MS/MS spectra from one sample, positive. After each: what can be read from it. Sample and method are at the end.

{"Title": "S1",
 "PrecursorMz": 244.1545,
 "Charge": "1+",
 "peak_list": {"81.0700": [56, "C6H9+"], "99.0441": [133, "C5H7O2+"], "101.0598": [43, "C5H9O2+"], "107.0856": [437, "C8H11+"], "109.0649": [666, "C7H9O+"], "121.1012": 90, "123.0805": 84, "125.0962": [411, "C8H13O+"], "127.0753": [96, "C7H11O2+"], "131.0856": [57, "C10H11+"], "139.0754": [95, "C8H11O2+"], "141.0910": [189, "C8H13O2+"], "149.0962": 285, "151.0754": [999, "C9H11O2+ (C3H11NO2 lost)"], "163.1118": [89, "C11H15O+ (CH7NO3 lost)"], "165.0911": [45, "C10H13O2+ (C2H9NO2 lost)"], "167.1067": [357, "C10H15O2+ (C2H7NO2 lost)"], "169.0859": [86, "C9H13O3+ (C3H9NO lost)"], "183.1016": [177, "C10H15O3+ (C2H7NO lost)"], "191.1067": [281, "C12H15O2+ (2 H2O + NH3 lost)"], "209.1173": [597, "C12H17O3+ (H2O + NH3 lost)"], "227.1279": [322, "C12H19O4+ (NH3 lost)"]}}
Interpretation: Ion formula C12H22NO4+; adduct and structure open. Confidence 1.00. Retention time: 5.0 min.

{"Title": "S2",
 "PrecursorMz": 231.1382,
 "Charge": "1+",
 "peak_list": {"79.0545": [62, "C6H7+"], "81.0701": [84, "C6H9+"], "91.0543": [47, "C7H7+"], "93.0699": [68, "C7H9+"], "95.0492": [85, "C6H7O+"], "105.0700": [75, "C8H9+"], "107.0856": [401, "C8H11+"], "109.0649": [423, "C7H9O+"], "119.0857": [54, "C9H11+"], "121.1012": 51, "123.0805": 84, "123.1168": [46, "C9H15+"], "131.0856": [234, "C10H11+"], "143.0858": [40, "C11H11+ (C4H8O2 lost)"], "145.1013": [44, "C11H13+ (C4H6O2 lost)"], "147.1170": [42, "C11H15+ (C4H4O2 lost)"], "149.0963": 999, "171.1169": [158, "C13H15+ (C2H4O2 lost)"], "173.0962": [121, "C12H13O+ (C3H6O lost)"], "189.1275": [487, "C13H17O+ (C2H2O lost)"], "213.1277": [208, "C15H17O+ (H2O lost)"], "231.1380": [373, "C15H19O2+ (precursor)"]}}
Interpretation: Ion formula C15H19O2+; adduct and structure open. Confidence 1.00. Retention time: 5.1 min.

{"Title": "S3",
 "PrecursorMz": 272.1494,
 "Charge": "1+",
 "peak_list": {"97.0649": [47, "C6H9O+"], "99.0441": [63, "C5H7O2+"], "101.0598": [114, "C5H9O2+"], "109.0649": [43, "C7H9O+"], "111.0441": [62, "C6H7O2+"], "125.0597": 35, "127.0754": [69, "C7H11O2+"], "129.0547": [83, "C6H9O3+"], "141.0547": [85, "C7H9O3+"], "149.0962": 38, "167.1068": [62, "C10H15O2+"], "173.0960": [45, "C12H13O+ (CH9NO4 lost)"], "177.0911": [214, "C11H13O2+ (C2H9NO3 lost)"], "191.1068": [150, "C12H15O2+ (CH7NO3 lost)"], "195.1017": [394, "C11H15O3+ (C2H7NO2 lost)"], "209.1174": [103, "C12H17O3+ (CH5NO2 lost)"], "219.1020": [230, "C13H15O3+ (2 H2O + NH3 lost)"], "219.1358": 43, "237.1124": [999, "C13H17O4+ (H2O + NH3 lost)"], "237.1462": 48, "255.1229": [793, "C13H19O5+ (NH3 lost)"], "272.1491": [186, "C13H22NO5+ (precursor)"]}}
Interpretation: C13H22NO5+; most likely C13H18O5 as [M+NH4]+. No structure assigned. Confidence 0.99. Retention time: 4.9 min.

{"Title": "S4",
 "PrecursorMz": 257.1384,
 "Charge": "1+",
 "peak_list": {"83.0493": [178, "C5H7O+"], "83.0857": [60, "C6H11+"], "85.0649": [72, "C5H9O+"], "93.0700": [62, "C7H9+"], "95.0856": [49, "C7H11+"], "97.0649": [280, "C6H9O+"], "99.0441": [85, "C5H7O2+"], "101.0598": [246, "C5H9O2+"], "109.0649": [64, "C7H9O+"], "111.0805": [391, "C7H11O+"], "115.0754": [261, "C6H11O2+"], "119.0856": [50, "C9H11+"], "127.0754": [93, "C7H11O2+"], "129.0546": [345, "C6H9O3+"], "129.0910": [61, "C7H13O2+"], "133.1013": 51, "139.0754": [775, "C8H11O2+"], "145.1012": [51, "C11H13+"], "157.0861": [999, "C8H13O3+"], "163.1119": [51, "C11H15O+ (C2H6O4 lost)"], "175.0969": [170, "C8H15O4+ (C5H6O lost)"], "221.1535": 83}}
Interpretation: Ion formula C13H21O5+; adduct and structure open. Confidence 0.98. Retention time: 5.1 min.

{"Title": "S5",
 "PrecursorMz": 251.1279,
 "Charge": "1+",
 "peak_list": {"81.0701": [123, "C6H9+"], "85.0649": [129, "C5H9O+"], "95.0855": [151, "C7H11+"], "99.0441": [268, "C5H7O2+"], "109.0648": [999, "C7H9O+"], "111.0440": [183, "C6H7O2+"], "123.0441": [353, "C7H7O2+"], "123.0804": 533, "135.0804": 156, "141.0910": [510, "C8H13O2+"], "145.1012": [200, "C11H13+"], "147.0804": [155, "C10H11O+"], "151.0754": [324, "C9H11O2+"], "169.0861": [467, "C9H13O3+ (C5H6O lost)"], "173.0962": [345, "C12H13O+ (C2H6O3 lost)"], "175.0754": [692, "C11H11O2+ (C3H8O2 lost)"], "187.1118": [120, "C13H15O+ (CH2O2 + H2O lost)"], "191.1066": [421, "C12H15O2+ (C2H4O2 lost)"], "205.1223": [130, "C13H17O2+ (CH2O2 lost)"], "215.1068": [195, "C14H15O2+ (2 H2O lost)"], "233.1173": [989, "C14H17O3+ (H2O lost)"], "251.1281": [779, "C14H19O4+ (precursor)"]}}
Interpretation: Ion formula C14H19O4+; adduct and structure open. Confidence 1.00. Retention time: 5.0 min.

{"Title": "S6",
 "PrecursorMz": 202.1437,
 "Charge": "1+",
 "peak_list": {"79.0544": [48, "C6H7+"], "81.0701": [96, "C6H9+"], "93.0699": [152, "C7H9+"], "95.0855": [52, "C7H11+"], "97.0648": [47, "C6H9O+"], "97.1012": [78, "C7H13+"], "100.0757": 33, "107.0855": [259, "C8H11+ (C2H9NO3 lost)"], "109.0648": [54, "C7H9O+ (C3H11NO2 lost)"], "111.1168": 39, "121.1012": 513, "125.0961": 37, "131.0855": [54, "C10H11+ (H9NO3 lost)"], "138.1278": [172, "C9H16N+ (CH2O2 + H2O lost)"], "139.1118": [387, "C9H15O+ (CH5NO2 lost)"], "149.0962": 320, "156.1384": [124, "C9H18NO+ (CH2O2 lost)"], "166.1227": [96, "C10H16NO+ (2 H2O lost)"], "167.1067": [999, "C10H15O2+ (H2O + NH3 lost)"], "184.0760": 123, "184.1332": [806, "C10H18NO2+ (H2O lost)"], "185.1172": [260, "C10H17O3+ (NH3 lost)"]}}
Interpretation: Ion formula C10H20NO3+; adduct and structure open. Confidence 1.00. Retention time: 5.0 min.

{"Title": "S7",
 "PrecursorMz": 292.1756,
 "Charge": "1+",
 "peak_list": {"85.0649": 10, "89.0598": 39, "95.0492": [235, "C6H7O+"], "97.0285": 12, "99.0441": 15, "113.0597": [51, "C6H9O2+"], "117.0911": 16, "135.1016": [330, "C6H15O3+"], "141.0547": [999, "C7H9O3+"], "181.0685": 12, "275.1501": [81, "C13H23O6+ (NH3 lost)"]}}
Interpretation: C13H26NO6+; most likely C13H22O6 as [M+NH4]+. No structure assigned. Confidence 0.96. Retention time: 4.9 min.

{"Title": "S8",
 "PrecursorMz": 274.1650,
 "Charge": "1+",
 "peak_list": {"83.0493": [121, "C5H7O+"], "83.0856": 27, "97.0649": [115, "C6H9O+"], "99.0441": [49, "C5H7O2+"], "101.0598": [147, "C5H9O2+"], "109.0649": [41, "C7H9O+"], "111.0805": [189, "C7H11O+"], "113.0597": 26, "115.0754": [122, "C6H11O2+"], "127.0754": [67, "C7H11O2+"], "129.0546": [255, "C6H9O3+"], "139.0754": [553, "C8H11O2+"], "151.0755": 71, "153.0911": [40, "C9H13O2+"], "157.0860": [999, "C8H13O3+"], "165.0911": [57, "C10H13O2+"], "175.0966": [419, "C8H15O4+ (C5H9NO lost)"], "179.1067": [44, "C11H15O2+ (C2H9NO3 lost)"], "193.1224": [50, "C12H17O2+ (CH7NO3 lost)"], "221.1176": [69, "C13H17O3+ (2 H2O + NH3 lost)"], "239.1282": [120, "C13H19O4+ (H2O + NH3 lost)"], "257.1387": [162, "C13H21O5+ (NH3 lost)"]}}
Interpretation: Ion formula C13H24NO5+; adduct and structure open. Confidence 1.00. Retention time: 5.0 min.

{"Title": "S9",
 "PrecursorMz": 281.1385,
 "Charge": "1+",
 "peak_list": {"95.0492": [209, "C6H7O+"], "99.0441": [999, "C5H7O2+"], "109.0649": [246, "C7H9O+"], "123.0805": 221, "125.0599": [107, "C7H9O2+"], "135.0806": 163, "137.0598": [166, "C8H9O2+"], "147.0805": [103, "C10H11O+"], "151.0756": [103, "C9H11O2+"], "153.0911": [120, "C9H13O2+"], "161.0963": [135, "C11H13O+"], "163.0754": [155, "C10H11O2+"], "165.0912": [195, "C10H13O2+"], "175.1119": [143, "C12H15O+"], "203.1068": [262, "C13H15O2+ (C2H6O3 lost)"], "217.1226": [142, "C14H17O2+ (CH2O2 + H2O lost)"], "221.1173": [223, "C13H17O3+ (C2H4O2 lost)"], "235.1329": [102, "C14H19O3+ (CH2O2 lost)"], "245.1178": [287, "C15H17O3+ (2 H2O lost)"], "263.1284": [438, "C15H19O4+ (H2O lost)"], "263.1643": 101, "281.1384": [271, "C15H21O5+ (precursor)"]}}
Interpretation: Ion formula C15H21O5+; adduct and structure open. Confidence 1.00. Retention time: 5.0 min.

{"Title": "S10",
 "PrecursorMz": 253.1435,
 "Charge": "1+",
 "peak_list": {"81.0701": [270, "C6H9+"], "95.0492": [242, "C6H7O+"], "99.0441": [407, "C5H7O2+"], "107.0856": [207, "C8H11+"], "109.0649": [757, "C7H9O+"], "121.0648": [243, "C8H9O+"], "123.0805": 207, "127.0754": [286, "C7H11O2+"], "135.0805": 196, "153.0911": [171, "C9H13O2+"], "157.1013": [244, "C12H13+ (C2H8O4 lost)"], "159.0806": [165, "C11H11O+ (C3H10O3 lost)"], "175.1118": [370, "C12H15O+ (C2H6O3 lost)"], "177.0911": [234, "C11H13O2+ (C3H8O2 lost)"], "189.1274": [354, "C13H17O+ (CH2O2 + H2O lost)"], "193.1224": [169, "C12H17O2+ (C2H4O2 lost)"], "199.1119": [219, "C14H15O+ (3 H2O lost)"], "207.1378": [277, "C13H19O2+ (CH2O2 lost)"], "217.1225": [999, "C14H17O2+ (2 H2O lost)"], "235.0976": 154, "235.1328": [646, "C14H19O3+ (H2O lost)"], "253.1433": [233, "C14H21O4+ (precursor)"]}}
Interpretation: Ion formula C14H21O4+; adduct and structure open. Confidence 1.00. Retention time: 4.9 min.

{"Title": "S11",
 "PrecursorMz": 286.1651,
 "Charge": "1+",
 "peak_list": {"99.0441": [124, "C5H7O2+"], "105.0699": [47, "C8H9+"], "109.0648": [256, "C7H9O+"], "111.0440": [41, "C6H7O2+"], "123.0441": [72, "C7H7O2+"], "123.0804": 118, "135.0804": 48, "141.0910": [189, "C8H13O2+"], "145.1012": [74, "C11H13+"], "151.0754": [95, "C9H11O2+"], "153.0910": [75, "C9H13O2+"], "163.1118": [41, "C11H15O+"], "169.0860": [207, "C9H13O3+"], "173.0961": [94, "C12H13O+"], "175.0753": [142, "C11H11O2+"], "187.1118": [41, "C13H15O+ (CH9NO4 lost)"], "191.1066": [141, "C12H15O2+ (C2H9NO3 lost)"], "205.1223": [57, "C13H17O2+ (CH7NO3 lost)"], "215.1068": [80, "C14H15O2+ (H9NO3 lost)"], "233.1173": [449, "C14H17O3+ (2 H2O + NH3 lost)"], "251.1279": [999, "C14H19O4+ (H2O + NH3 lost)"], "269.1384": [140, "C14H21O5+ (NH3 lost)"]}}
Interpretation: Ion formula C14H24NO5+; adduct and structure open. Confidence 1.00. Retention time: 5.0 min.

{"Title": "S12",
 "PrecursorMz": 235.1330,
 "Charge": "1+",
 "peak_list": {"81.0701": [185, "C6H9+"], "93.0700": [341, "C7H9+"], "95.0492": [184, "C6H7O+"], "95.0856": [284, "C7H11+"], "99.0441": [318, "C5H7O2+"], "105.0699": [176, "C8H9+"], "107.0856": [351, "C8H11+"], "109.0649": [332, "C7H9O+"], "111.0441": [176, "C6H7O2+"], "119.0856": [221, "C9H11+"], "133.1013": 179, "135.0805": 311, "149.0962": 190, "157.1014": [228, "C12H13+ (C2H6O3 lost)"], "159.0806": [223, "C11H11O+ (C3H8O2 lost)"], "175.0756": [288, "C11H11O2+ (C3H8O lost)"], "175.1119": [609, "C12H15O+ (C2H4O2 lost)"], "177.0912": [385, "C11H13O2+ (C3H6O lost)"], "193.1225": [175, "C12H17O2+ (C2H2O lost)"], "199.1119": [342, "C14H15O+ (2 H2O lost)"], "217.1225": [999, "C14H17O2+ (H2O lost)"], "235.1327": [370, "C14H19O3+ (precursor)"]}}
Interpretation: Ion formula C14H19O3+; adduct and structure open. Confidence 1.00. Retention time: 4.9 min.

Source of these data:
Source given for the study: environmental samples
MS platform: Q Exactive
Study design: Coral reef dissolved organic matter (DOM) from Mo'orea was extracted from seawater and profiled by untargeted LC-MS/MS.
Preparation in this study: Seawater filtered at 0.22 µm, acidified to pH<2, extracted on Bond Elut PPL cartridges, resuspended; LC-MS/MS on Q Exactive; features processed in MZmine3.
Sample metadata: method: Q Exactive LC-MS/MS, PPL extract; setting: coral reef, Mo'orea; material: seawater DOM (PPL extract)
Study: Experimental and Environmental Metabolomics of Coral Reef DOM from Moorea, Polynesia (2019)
